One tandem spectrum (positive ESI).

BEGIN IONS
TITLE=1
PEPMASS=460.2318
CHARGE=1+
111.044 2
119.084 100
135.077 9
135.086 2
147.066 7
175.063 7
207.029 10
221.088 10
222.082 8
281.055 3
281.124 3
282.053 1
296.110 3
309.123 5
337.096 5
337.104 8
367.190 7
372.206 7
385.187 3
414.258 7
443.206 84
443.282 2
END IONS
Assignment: Fragment formulas: 443.206 C20H36NaO7S+, 147.066 C6H11O4+, 135.077 C7H12NaO+. Ion C20H39NNaO7S+; neutral C20H39NO7S, RDBE 2; structure open. Retention 21.4 min.

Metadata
Sample origin: Aspergillus sydowii
MS platform: TripleTOF 5600
Study design: Aspergillus sydowii was grown at optimal (1 M) and saturated (5.13 M) NaCl to study the metabolome under hypersaline stress. Culture supernatants were compared with their matching salt media controls without the fungus.
Material: culture supernatant
Time: 4 days
Treatment: 5.13 M NaCl
Strain: EXF-12860
Method: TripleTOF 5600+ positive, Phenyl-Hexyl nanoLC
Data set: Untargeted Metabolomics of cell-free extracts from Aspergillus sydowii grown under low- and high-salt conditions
